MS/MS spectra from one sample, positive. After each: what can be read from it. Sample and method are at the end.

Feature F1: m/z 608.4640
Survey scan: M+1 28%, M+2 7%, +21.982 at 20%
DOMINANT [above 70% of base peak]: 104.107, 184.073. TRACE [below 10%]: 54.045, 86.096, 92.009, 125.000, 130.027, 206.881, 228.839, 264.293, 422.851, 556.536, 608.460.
Fragments are those of a lysophosphatidylcholine. Mass fits LPC 24:0, C32H66NO7P, as [M+H]+. The spectrum gives chain length, not branching or attachment site. Observed at 18.4 min. CE 30.
Peak assignments: 86.096 C5H12N+; 104.107 C5H14NO+; 125.000 C2H6O4P+; 184.073 C5H15NO4P+; 608.460 C32H67NO7P+ precursor

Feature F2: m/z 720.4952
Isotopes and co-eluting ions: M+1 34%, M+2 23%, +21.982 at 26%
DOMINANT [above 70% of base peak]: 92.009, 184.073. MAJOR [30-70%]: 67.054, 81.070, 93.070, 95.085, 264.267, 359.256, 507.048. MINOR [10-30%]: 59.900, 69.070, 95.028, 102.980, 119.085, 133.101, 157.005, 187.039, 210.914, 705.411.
Best ion formula, uncertain: C41H71NO7P+. This ion alone may not settle the call. Confidence 0.75. Observed at 18.4 min. CE 30.
Peak assignments: 67.054 C5H7+; 69.070 C5H9+; 81.070 C6H9+; 93.070 C7H9+; 95.085 C7H11+; 119.085 C9H11+; 133.101 C10H13+; 157.005 C6H6O3P+; 184.073 C5H15NO4P+; 187.039 C11H7O3+; 264.267 C18H34N+; 359.256 C23H35O3+

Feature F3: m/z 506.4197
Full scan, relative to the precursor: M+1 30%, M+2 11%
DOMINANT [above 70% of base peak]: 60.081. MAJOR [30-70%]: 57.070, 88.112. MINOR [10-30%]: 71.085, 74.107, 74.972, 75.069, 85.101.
Composition C31H56NO4+; not identified further. Confidence 0.95. Observed at 18.5 min. CE 30.
Peak assignments: 57.070 C4H9+; 71.085 C5H11+; 85.101 C6H13+

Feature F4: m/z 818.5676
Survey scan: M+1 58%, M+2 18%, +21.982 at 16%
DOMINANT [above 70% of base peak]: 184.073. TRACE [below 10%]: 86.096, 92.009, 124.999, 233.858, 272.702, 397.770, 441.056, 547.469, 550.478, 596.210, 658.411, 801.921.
Composition C47H81NO8P+; not identified further. Confidence 0.94. Observed at 18.5 min. CE 30.
Peak assignments: 86.096 C5H12N+; 124.999 C2H6O4P+; 184.073 C5H15NO4P+

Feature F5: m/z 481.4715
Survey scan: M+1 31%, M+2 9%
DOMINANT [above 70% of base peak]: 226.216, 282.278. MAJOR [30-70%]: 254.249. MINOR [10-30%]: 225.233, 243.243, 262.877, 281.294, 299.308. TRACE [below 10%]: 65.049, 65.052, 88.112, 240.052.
Ion C30H61N2O2+, likely [M+H]+ of C30H60N2O2; structure open. Confidence 0.97. Observed at 18.5 min. CE 30.
Peak assignments: 88.112 C5H14N+; 225.233 C14H29N2+; 226.216 C14H28NO+; 243.243 C14H31N2O+; 281.294 C18H37N2+; 282.278 C18H36NO+
Ranked candidates for C30H60N2O2 [M+H]+: CCCCCCCCCCCCCCCC(=O)NCCNC(=O)CCCCCCCCCCC (in silico), p=0.20; N-[2-(tetradecanoylamino)ethyl]tetradecanamide, CCCCCCCCCCCCCC(=O)NCCNC(=O)CCCCCCCCCCCCC, p=0.09; other, p=0.71

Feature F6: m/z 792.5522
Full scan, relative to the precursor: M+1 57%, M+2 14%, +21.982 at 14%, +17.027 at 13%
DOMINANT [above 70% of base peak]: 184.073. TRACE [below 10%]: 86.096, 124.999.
Composition C45H79NO8P+; not identified further. Confidence 0.99. Observed at 18.5 min. CE 30.
Peak assignments: 86.096 C5H12N+; 184.073 C5H15NO4P+

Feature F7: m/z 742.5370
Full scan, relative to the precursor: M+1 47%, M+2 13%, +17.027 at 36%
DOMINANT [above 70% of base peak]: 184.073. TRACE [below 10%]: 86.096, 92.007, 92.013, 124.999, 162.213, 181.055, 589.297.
Composition C41H77NO8P+; not identified further. Confidence 1.00. Observed at 18.6 min. CE 30.
Peak assignments: 86.096 C5H12N+; 184.073 C5H15NO4P+

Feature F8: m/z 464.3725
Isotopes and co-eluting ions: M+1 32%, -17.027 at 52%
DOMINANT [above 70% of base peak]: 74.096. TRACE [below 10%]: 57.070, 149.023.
Best ion formula, uncertain: C28H50NO4+. Confidence 0.78. Observed at 18.6 min. CE 30.
Peak assignments: 74.096 C4H12N+; 149.023 C8H5O3+

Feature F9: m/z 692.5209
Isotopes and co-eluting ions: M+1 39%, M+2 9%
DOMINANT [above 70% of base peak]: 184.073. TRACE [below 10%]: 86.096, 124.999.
PC 29:0, C37H74NO8P, [M+H]+; phosphatidylcholine by its class-specific fragments. Observed at 18.6 min. CE 30.
Peak assignments: 86.096 C5H12N+; 184.073 C5H15NO4P+

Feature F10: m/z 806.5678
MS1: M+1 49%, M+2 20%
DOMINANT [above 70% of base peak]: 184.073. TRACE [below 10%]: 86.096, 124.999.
[M+H]+ of PC 38:6, C46H80NO8P. Confidence 0.98. Observed at 18.6 min. CE 30.
Peak assignments: 86.096 C5H12N+; 184.073 C5H15NO4P+

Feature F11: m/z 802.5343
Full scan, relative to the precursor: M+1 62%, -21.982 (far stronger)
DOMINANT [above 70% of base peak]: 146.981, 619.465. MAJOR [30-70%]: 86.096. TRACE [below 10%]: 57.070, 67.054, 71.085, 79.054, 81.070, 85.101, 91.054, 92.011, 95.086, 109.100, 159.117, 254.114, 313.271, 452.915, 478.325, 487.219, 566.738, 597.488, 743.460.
Ion C44H78NNaO8P+, likely [M+Na]+ of C44H78NO8P; structure open. Confidence 0.93. Observed at 18.6 min. CE 30.
Peak assignments: 57.070 C4H9+; 71.085 C5H11+; 81.070 C6H9+; 86.096 C5H12N+; 91.054 C7H7+; 92.011 C3H3NNaO+; 95.086 C7H11+; 146.981 C2H5NaO4P+; 487.219 C25H37NaO6P+; 619.465 C32H69NaO7P+; 743.460 C41H69NaO8P+

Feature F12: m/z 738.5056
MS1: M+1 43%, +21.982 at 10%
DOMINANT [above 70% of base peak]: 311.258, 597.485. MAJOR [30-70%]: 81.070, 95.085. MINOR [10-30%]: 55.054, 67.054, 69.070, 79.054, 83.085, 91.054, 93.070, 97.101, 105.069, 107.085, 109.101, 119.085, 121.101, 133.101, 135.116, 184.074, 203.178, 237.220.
Composition C41H73NO8P+; not identified further. Confidence 1.00. Observed at 18.6 min. CE 30.
Peak assignments: 55.054 C4H7+; 67.054 C5H7+; 69.070 C5H9+; 79.054 C6H7+; 81.070 C6H9+; 83.085 C6H11+; 91.054 C7H7+; 93.070 C7H9+; 95.085 C7H11+; 97.101 C7H13+; 105.069 C8H9+; 107.085 C8H11+; 109.101 C8H13+; 119.085 C9H11+; 121.101 C9H13+; 133.101 C10H13+; 135.116 C10H15+; 184.074 C5H15NO4P+; 203.178 C15H23+; 237.220 C16H29O+; 311.258 C19H35O3+

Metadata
Species: Mus musculus
Mass spectrometer: Thermo Q Exactive Orbitrap
Time: 96 h
Treatment: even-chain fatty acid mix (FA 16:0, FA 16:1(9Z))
Strain: 3T3-L1
Dose: 100 uM
Genotype: wild type
Material: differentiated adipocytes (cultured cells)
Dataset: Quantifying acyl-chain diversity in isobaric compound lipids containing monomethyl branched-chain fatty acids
